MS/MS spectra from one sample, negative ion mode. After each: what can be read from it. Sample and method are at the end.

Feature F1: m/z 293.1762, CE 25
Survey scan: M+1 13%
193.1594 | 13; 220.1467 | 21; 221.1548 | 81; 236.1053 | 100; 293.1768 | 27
Likely formula C17H26O4 ([M-H]-, ion C17H25O4-). It comes off at 6.3 min.
Structure candidates for C17H26O4 [M-H]-, most likely first: CC(C)(C)C1=CC(O)(CCC(=O)O)C=C(C(C)(C)C)C1=O 0.37 | CCOC(=O)C1=CC(O)(C(C)(C)C)C(=O)C(C(C)(C)C)=C1 0.04 | (3,5-ditert-butyl-4-hydroxyphenyl) 3-hydroxypropanoate, CC(C)(C)c1cc(OC(=O)CCO)cc(C(C)(C)C)c1O 0.04 | other 0.55
Assigned peaks: 293.1768 = precursor | 236.1053 = C13H16O4-• | 221.1548 = C14H21O2- | 220.1467 = C14H20O2-• | 193.1594 = C13H21O-

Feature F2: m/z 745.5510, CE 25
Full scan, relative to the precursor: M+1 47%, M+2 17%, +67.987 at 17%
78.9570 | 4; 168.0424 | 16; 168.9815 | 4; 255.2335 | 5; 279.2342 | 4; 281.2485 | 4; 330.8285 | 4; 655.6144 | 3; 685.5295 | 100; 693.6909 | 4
sphingomyelin; SM 34:2;O2; C39H77N2O6P; [M+HCOO]-. It comes off at 7.3 min.
Assigned peaks: 685.5295 = C38H74N2O6P- | 281.2485 = C18H33O2- | 255.2335 = C16H31O2- | 168.0424 = C4H11NO4P-

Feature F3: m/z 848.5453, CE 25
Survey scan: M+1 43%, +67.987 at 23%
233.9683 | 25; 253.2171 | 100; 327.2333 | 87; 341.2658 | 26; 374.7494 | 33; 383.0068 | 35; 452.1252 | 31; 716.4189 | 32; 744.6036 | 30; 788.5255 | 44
phosphatidylcholine; PC 16:1_22:6; C46H78NO8P; [M+HCOO]-. It comes off at 7.2 min.
Assigned peaks: 788.5255 = C45H75NO8P- | 716.4189 = C44H61O6P-• | 327.2333 = C22H31O2- | 253.2171 = C16H29O2-

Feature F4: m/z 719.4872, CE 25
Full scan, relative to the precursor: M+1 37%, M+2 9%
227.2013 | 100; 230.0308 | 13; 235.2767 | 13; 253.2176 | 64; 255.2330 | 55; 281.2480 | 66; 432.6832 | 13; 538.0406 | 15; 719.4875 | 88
Likely formula C38H73O10P ([M-H]-, ion C38H72O10P-). Class: Glycerophospholipids. It comes off at 6.7 min.
Assigned peaks: 719.4875 = precursor | 281.2480 = C18H33O2- | 255.2330 = C16H31O2- | 253.2176 = C16H29O2- | 227.2013 = C14H27O2-

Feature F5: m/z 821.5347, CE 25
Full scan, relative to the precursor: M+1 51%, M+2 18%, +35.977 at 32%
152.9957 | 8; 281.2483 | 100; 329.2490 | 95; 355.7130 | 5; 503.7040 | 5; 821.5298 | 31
Lipid: PG 18:1_22:5 (C46H79O10P, [M-H]-). It comes off at 7.0 min.
Assigned peaks: 821.5298 = precursor | 329.2490 = C22H33O2- | 281.2483 = C18H33O2- | 152.9957 = C3H6O5P-

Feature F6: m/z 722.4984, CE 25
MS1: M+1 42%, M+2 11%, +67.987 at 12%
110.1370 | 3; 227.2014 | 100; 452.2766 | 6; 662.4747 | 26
phosphatidylcholine; PC 14:0_14:0; C36H72NO8P; [M+HCOO]-. It comes off at 6.9 min.
Assigned peaks: 662.4747 = C35H69NO8P- | 227.2014 = C14H27O2-

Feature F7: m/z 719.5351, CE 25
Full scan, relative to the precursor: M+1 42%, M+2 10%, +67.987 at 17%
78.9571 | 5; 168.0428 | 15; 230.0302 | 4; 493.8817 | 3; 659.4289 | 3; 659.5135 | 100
Level 3: SM 32:1;O2 | C37H75N2O6P | [M+HCOO]-. Only the total of carbons and double bonds is known. It comes off at 7.0 min.
Assigned peaks: 659.5135 = C36H72N2O6P- | 168.0428 = C4H11NO4P-

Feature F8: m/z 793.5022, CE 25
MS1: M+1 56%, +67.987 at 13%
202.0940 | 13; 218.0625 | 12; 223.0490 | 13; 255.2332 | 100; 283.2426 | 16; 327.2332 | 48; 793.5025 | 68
Best ion formula, uncertain: C44H74O10P-. It comes off at 6.7 min.
Assigned peaks: 793.5025 = precursor | 327.2332 = C22H31O2- | 283.2426 = C21H31- | 255.2332 = C16H31O2-

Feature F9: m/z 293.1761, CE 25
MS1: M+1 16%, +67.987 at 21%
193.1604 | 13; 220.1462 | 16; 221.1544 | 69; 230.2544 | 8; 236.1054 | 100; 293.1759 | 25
Likely formula C17H26O4 ([M-H]-, ion C17H25O4-). It comes off at 6.8 min.
Structure candidates for C17H26O4 [M-H]-, most likely first: CC(C)(C)C1=CC(O)(CCC(=O)O)C=C(C(C)(C)C)C1=O 0.05 | CCOC(=O)C1=CC(O)(C(C)(C)C)C(=O)C(C(C)(C)C)=C1 0.04 | CCOC(=O)c1cc(O)c(C(C)(C)C)c(C(C)(C)C)c1O (in silico) 0.04 | other 0.87
Assigned peaks: 293.1759 = precursor | 236.1054 = C13H16O4-• | 221.1544 = C14H21O2- | 220.1462 = C14H20O2-• | 193.1604 = C13H21O-

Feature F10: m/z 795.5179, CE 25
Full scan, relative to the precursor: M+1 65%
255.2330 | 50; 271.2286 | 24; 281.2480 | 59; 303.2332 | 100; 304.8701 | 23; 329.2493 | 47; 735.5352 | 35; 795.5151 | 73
Best ion formula, uncertain: C44H76O10P-. It comes off at 7.0 min.
Assigned peaks: 795.5151 = precursor | 329.2493 = C22H33O2- | 303.2332 = C20H31O2- | 281.2480 = C18H33O2- | 271.2286 = C16H31O3- | 255.2330 = C16H31O2-

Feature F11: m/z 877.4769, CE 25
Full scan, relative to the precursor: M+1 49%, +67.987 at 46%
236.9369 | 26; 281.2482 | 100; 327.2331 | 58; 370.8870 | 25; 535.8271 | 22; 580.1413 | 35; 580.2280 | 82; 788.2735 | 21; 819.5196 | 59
Unassigned. It comes off at 6.6 min.

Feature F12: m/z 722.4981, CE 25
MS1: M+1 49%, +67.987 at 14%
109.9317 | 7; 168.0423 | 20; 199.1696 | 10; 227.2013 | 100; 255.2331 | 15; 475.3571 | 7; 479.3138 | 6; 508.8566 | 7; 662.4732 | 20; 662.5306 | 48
Fragments are those of a phosphatidylcholine. Mass fits PC 14:0_14:0, C36H72NO8P, as [M+HCOO]-. The spectrum gives chain length, not branching or attachment site. It comes off at 7.3 min.
Assigned peaks: 479.3138 = C24H48O7P- | 255.2331 = C16H31O2- | 227.2013 = C14H27O2- | 199.1696 = C12H23O2- | 168.0423 = C4H11NO4P-

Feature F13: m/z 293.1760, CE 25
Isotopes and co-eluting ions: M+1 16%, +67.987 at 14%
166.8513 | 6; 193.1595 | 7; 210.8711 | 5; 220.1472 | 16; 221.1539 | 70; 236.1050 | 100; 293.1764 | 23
Likely formula C17H26O4 ([M-H]-, ion C17H25O4-). It comes off at 7.2 min.
Structure candidates for C17H26O4 [M-H]-, most likely first: CC(C)(C)C1=CC(O)(CCC(=O)O)C=C(C(C)(C)C)C1=O 0.37 | CCOC(=O)C1=CC(O)(C(C)(C)C)C(=O)C(C(C)(C)C)=C1 0.04 | (3,5-ditert-butyl-4-hydroxyphenyl) 3-hydroxypropanoate, CC(C)(C)c1cc(OC(=O)CCO)cc(C(C)(C)C)c1O 0.04 | other 0.55
Assigned peaks: 293.1764 = precursor | 236.1050 = C13H16O4-• | 221.1539 = C14H21O2- | 220.1472 = C14H20O2-• | 193.1595 = C13H21O-

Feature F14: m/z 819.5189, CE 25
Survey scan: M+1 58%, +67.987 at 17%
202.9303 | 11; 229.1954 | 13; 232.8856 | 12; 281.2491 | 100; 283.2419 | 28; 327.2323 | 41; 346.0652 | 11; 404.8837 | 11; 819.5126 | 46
Likely formula C46H77O10P ([M-H]-, ion C46H76O10P-). Class: Glycerophospholipids. It comes off at 6.9 min.
Assigned peaks: 819.5126 = precursor | 327.2323 = C22H31O2- | 281.2491 = C18H33O2- | 229.1954 = C17H25-

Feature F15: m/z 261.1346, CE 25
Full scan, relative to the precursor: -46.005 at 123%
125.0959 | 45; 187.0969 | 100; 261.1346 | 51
The ion is C12H21O6-. Class: Hydroxy acids and derivatives. It comes off at 6.4 min.
Assigned peaks: 261.1346 = precursor | 187.0969 = C9H15O4-

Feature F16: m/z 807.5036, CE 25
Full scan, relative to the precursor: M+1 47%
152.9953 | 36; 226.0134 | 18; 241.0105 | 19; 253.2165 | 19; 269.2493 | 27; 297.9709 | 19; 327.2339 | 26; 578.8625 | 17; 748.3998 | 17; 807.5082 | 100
No confident match or formula. It comes off at 7.1 min.

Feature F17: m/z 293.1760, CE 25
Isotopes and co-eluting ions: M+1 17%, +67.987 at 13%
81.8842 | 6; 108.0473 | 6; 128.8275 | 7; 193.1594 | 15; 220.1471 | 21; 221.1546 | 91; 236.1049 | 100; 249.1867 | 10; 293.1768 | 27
The ion is C17H25O4-. It comes off at 7.1 min.
Assigned peaks: 293.1768 = precursor | 249.1867 = C16H25O2- | 236.1049 = C13H16O4-• | 221.1546 = C14H21O2- | 220.1471 = C14H20O2-• | 193.1594 = C13H21O-

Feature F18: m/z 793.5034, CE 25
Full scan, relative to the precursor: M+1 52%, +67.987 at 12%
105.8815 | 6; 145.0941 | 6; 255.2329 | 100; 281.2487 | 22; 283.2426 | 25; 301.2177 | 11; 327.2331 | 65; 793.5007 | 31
Likely formula C44H75O10P ([M-H]-, ion C44H74O10P-). Class: Glycerophospholipids. It comes off at 6.4 min.
Assigned peaks: 793.5007 = precursor | 327.2331 = C22H31O2- | 301.2177 = C20H29O2- | 283.2426 = C21H31- | 281.2487 = C18H33O2- | 255.2329 = C16H31O2-

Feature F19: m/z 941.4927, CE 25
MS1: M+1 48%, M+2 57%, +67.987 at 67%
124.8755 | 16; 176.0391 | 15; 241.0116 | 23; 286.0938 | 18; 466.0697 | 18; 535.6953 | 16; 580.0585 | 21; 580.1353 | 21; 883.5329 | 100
Unknown. It comes off at 7.2 min.

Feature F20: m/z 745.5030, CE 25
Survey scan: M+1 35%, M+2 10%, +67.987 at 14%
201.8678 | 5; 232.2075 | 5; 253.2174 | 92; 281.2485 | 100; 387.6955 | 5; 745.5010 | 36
Likely formula C40H75O10P ([M-H]-, ion C40H74O10P-). Class: Glycerophospholipids. It comes off at 6.7 min.
Assigned peaks: 745.5010 = precursor | 281.2485 = C18H33O2- | 253.2174 = C16H29O2-

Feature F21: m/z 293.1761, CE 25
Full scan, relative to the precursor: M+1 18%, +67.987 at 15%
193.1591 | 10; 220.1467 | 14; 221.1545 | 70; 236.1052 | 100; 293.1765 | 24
Likely formula C17H26O4 ([M-H]-, ion C17H25O4-). It comes off at 7.0 min.
Structure candidates for C17H26O4 [M-H]-, most likely first: CC(C)(C)C1=CC(O)(CCC(=O)O)C=C(C(C)(C)C)C1=O 0.37 | CCOC(=O)C1=CC(O)(C(C)(C)C)C(=O)C(C(C)(C)C)=C1 0.04 | (3,5-ditert-butyl-4-hydroxyphenyl) 3-hydroxypropanoate, CC(C)(C)c1cc(OC(=O)CCO)cc(C(C)(C)C)c1O 0.04 | other 0.55
Assigned peaks: 293.1765 = precursor | 236.1052 = C13H16O4-• | 221.1545 = C14H21O2- | 220.1467 = C14H20O2-• | 193.1591 = C13H21O-

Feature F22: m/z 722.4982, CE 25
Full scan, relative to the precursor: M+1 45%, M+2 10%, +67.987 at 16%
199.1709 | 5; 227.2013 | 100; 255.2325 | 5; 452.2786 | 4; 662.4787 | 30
Fragments are those of a phosphatidylcholine. Mass fits PC 14:0_14:0, C36H72NO8P, as [M+HCOO]-. It comes off at 7.2 min.
Assigned peaks: 255.2325 = C16H31O2- | 227.2013 = C14H27O2- | 199.1709 = C12H23O2-

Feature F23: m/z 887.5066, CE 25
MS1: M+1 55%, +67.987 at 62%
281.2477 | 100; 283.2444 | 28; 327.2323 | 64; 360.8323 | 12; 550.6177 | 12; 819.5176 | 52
Best ion formula, uncertain: C47H77NaO12P-. It comes off at 6.5 min.
Assigned peaks: 327.2323 = C22H31O2- | 281.2477 = C18H33O2-

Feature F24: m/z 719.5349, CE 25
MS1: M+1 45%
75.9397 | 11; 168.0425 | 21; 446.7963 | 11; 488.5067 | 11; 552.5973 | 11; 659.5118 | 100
Lipid: SM 32:1;O2 (C37H75N2O6P, [M+HCOO]-). Sum composition; the individual chains are not resolved. It comes off at 7.1 min.
Assigned peaks: 659.5118 = C36H72N2O6P- | 168.0425 = C4H11NO4P-

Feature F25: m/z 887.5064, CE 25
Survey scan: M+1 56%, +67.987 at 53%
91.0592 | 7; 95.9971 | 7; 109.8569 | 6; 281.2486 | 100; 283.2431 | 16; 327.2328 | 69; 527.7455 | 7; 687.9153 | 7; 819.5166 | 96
Best ion formula, uncertain: C47H77NaO12P-. It comes off at 6.7 min.
Assigned peaks: 327.2328 = C22H31O2- | 283.2431 = C21H31- | 281.2486 = C18H33O2-

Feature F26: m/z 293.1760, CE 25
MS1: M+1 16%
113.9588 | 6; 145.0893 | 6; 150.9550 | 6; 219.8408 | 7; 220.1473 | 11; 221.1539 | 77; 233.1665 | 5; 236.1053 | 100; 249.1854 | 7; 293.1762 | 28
Likely formula C17H26O4 ([M-H]-, ion C17H25O4-). It comes off at 6.6 min.
Structure candidates for C17H26O4 [M-H]-, most likely first: CC(C)(C)C1=CC(O)(CCC(=O)O)C=C(C(C)(C)C)C1=O 0.36 | CCOC(=O)C1=CC(O)(C(C)(C)C)C(=O)C(C(C)(C)C)=C1 0.04 | (3,5-ditert-butyl-4-hydroxyphenyl) 3-hydroxypropanoate, CC(C)(C)c1cc(OC(=O)CCO)cc(C(C)(C)C)c1O 0.04 | other 0.56
Assigned peaks: 293.1762 = precursor | 249.1854 = C16H25O2- | 236.1053 = C13H16O4-• | 221.1539 = C14H21O2- | 220.1473 = C14H20O2-•

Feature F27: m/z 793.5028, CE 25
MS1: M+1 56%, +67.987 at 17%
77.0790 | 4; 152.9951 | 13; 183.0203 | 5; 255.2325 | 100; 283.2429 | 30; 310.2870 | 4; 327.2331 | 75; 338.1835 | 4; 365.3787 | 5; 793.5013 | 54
Level 3: PG 16:0_22:6 | C44H75O10P | [M-H]-. It comes off at 6.6 min.
Assigned peaks: 793.5013 = precursor | 365.3787 = C25H49O- | 327.2331 = C22H31O2- | 283.2429 = C21H31- | 255.2325 = C16H31O2- | 152.9951 = C3H6O5P-

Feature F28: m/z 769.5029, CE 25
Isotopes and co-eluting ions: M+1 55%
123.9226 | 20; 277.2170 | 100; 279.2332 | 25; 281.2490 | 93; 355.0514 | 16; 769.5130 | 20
Likely formula C42H75O10P ([M-H]-, ion C42H74O10P-). Class: Glycerophospholipids. It comes off at 6.4 min.
Assigned peaks: 281.2490 = C18H33O2- | 279.2332 = C18H31O2- | 277.2170 = C18H29O2-

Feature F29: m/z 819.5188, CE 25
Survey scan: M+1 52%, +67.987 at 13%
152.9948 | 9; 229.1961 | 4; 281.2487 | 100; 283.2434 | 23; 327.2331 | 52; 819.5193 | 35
Fragments are those of a phosphatidylglycerol (or its isomer BMP). Mass fits PG 18:1_22:6, C46H77O10P, as [M-H]-. Possibly an in-source product of F25. It comes off at 6.7 min.
Assigned peaks: 819.5193 = precursor | 327.2331 = C22H31O2- | 283.2434 = C21H31- | 281.2487 = C18H33O2- | 152.9948 = C3H6O5P-

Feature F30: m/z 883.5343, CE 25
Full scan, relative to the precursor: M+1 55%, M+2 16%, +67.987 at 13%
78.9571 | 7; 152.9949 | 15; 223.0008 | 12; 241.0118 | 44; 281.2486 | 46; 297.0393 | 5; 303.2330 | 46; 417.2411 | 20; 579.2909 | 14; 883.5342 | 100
Lipid: PI 18:1_20:4 (C47H81O13P, [M-H]-). It comes off at 7.3 min.
Assigned peaks: 883.5342 = precursor | 417.2411 = C21H38O6P- | 303.2330 = C20H31O2- | 281.2486 = C18H33O2- | 241.0118 = C6H10O8P- | 223.0008 = C6H8O7P- | 152.9949 = C3H6O5P-

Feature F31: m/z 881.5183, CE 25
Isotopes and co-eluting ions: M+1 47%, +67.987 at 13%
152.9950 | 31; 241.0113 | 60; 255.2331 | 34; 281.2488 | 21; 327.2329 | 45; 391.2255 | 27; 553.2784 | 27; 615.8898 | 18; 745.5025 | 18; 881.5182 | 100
Fragments are those of a phosphatidylinositol. Mass fits PI 16:0_22:6, C47H79O13P, as [M-H]-. It comes off at 6.8 min.
Assigned peaks: 881.5182 = precursor | 745.5025 = C40H74O10P- | 553.2784 = C25H46O11P- | 391.2255 = C19H36O6P- | 327.2329 = C22H31O2- | 281.2488 = C18H33O2- | 255.2331 = C16H31O2- | 241.0113 = C6H10O8P- | 152.9950 = C3H6O5P-

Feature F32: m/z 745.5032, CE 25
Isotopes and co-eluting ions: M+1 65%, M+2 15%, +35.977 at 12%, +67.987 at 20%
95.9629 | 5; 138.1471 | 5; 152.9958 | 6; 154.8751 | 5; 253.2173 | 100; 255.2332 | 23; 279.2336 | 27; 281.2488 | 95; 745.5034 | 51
PG 16:1_18:1, C40H75O10P, [M-H]-; phosphatidylglycerol (or its isomer BMP) by its class-specific fragments. Co-elutes with F31, which gives this ion as a fragment: possibly formed in the source. It comes off at 6.9 min.
Assigned peaks: 745.5034 = precursor | 281.2488 = C18H33O2- | 279.2336 = C18H31O2- | 255.2332 = C16H31O2- | 253.2173 = C16H29O2- | 152.9958 = C3H6O5P-

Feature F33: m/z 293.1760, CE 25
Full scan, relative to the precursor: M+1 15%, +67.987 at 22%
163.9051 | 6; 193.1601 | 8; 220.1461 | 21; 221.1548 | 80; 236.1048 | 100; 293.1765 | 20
The ion is C17H25O4-. It comes off at 6.7 min.
Assigned peaks: 293.1765 = precursor | 236.1048 = C13H16O4-• | 221.1548 = C14H21O2- | 220.1461 = C14H20O2-• | 193.1601 = C13H21O-

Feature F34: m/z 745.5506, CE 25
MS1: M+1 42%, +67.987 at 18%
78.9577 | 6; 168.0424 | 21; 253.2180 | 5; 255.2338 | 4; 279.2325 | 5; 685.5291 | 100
sphingomyelin; SM 34:2;O2; C39H77N2O6P; [M+HCOO]-. It comes off at 7.1 min.
Assigned peaks: 685.5291 = C38H74N2O6P- | 279.2325 = C18H31O2- | 253.2180 = C16H29O2- | 168.0424 = C4H11NO4P-

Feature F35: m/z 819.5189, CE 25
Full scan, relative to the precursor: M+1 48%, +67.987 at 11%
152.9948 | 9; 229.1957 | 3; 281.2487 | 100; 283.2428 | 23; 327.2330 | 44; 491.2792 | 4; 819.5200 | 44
Fragments are those of a phosphatidylglycerol (or its isomer BMP). Mass fits PG 18:1_22:6, C46H77O10P, as [M-H]-. It comes off at 6.8 min.
Assigned peaks: 819.5200 = precursor | 327.2330 = C22H31O2- | 283.2428 = C21H31- | 281.2487 = C18H33O2-

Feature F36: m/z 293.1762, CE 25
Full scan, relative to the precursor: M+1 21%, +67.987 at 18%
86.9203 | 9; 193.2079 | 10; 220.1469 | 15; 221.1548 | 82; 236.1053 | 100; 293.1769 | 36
Likely formula C17H26O4 ([M-H]-, ion C17H25O4-). It comes off at 6.4 min.
Structure candidates for C17H26O4 [M-H]-, most likely first: CC(C)(C)C1=CC(O)(CCC(=O)O)C=C(C(C)(C)C)C1=O 0.37 | CCOC(=O)C1=CC(O)(C(C)(C)C)C(=O)C(C(C)(C)C)=C1 0.04 | (3,5-ditert-butyl-4-hydroxyphenyl) 3-hydroxypropanoate, CC(C)(C)c1cc(OC(=O)CCO)cc(C(C)(C)C)c1O 0.04 | other 0.55
Assigned peaks: 293.1769 = precursor | 236.1053 = C13H16O4-• | 221.1548 = C14H21O2- | 220.1469 = C14H20O2-•

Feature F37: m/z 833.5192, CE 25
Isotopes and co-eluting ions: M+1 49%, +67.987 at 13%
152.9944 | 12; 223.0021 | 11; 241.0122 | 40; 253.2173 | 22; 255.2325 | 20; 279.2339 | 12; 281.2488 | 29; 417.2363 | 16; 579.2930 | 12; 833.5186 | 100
Fragments are those of a phosphatidylinositol. Mass fits PI 34:2, C43H79O13P, as [M-H]-. It comes off at 7.2 min.
Assigned peaks: 833.5186 = precursor | 579.2930 = C27H48O11P- | 281.2488 = C18H33O2- | 255.2325 = C16H31O2- | 253.2173 = C16H29O2- | 241.0122 = C6H10O8P- | 223.0021 = C6H8O7P-

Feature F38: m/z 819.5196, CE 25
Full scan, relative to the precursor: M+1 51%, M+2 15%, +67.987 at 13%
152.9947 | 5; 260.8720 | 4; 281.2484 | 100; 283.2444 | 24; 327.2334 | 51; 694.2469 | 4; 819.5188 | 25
PG 18:1_22:6, C46H77O10P, [M-H]-; phosphatidylglycerol (or its isomer BMP) by its class-specific fragments. It comes off at 6.5 min.
Assigned peaks: 819.5188 = precursor | 327.2334 = C22H31O2- | 281.2484 = C18H33O2-

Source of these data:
Species: Homo sapiens
Acquired on: Thermo Q Exactive Orbitrap
Preparation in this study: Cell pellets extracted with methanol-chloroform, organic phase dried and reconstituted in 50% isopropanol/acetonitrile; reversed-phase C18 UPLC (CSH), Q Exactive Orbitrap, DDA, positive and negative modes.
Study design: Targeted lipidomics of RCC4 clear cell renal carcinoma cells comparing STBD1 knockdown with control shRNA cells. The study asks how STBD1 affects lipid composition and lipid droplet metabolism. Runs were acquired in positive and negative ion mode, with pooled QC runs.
Material: renal cancer cells
Method: negative ion mode
Genotype: STBD1 knockdown (shSTBD1)
Strain: RCC4
Extract: methanol-chloroform lipid extraction
Medium: DMEM with 10% fetal bovine serum
Study: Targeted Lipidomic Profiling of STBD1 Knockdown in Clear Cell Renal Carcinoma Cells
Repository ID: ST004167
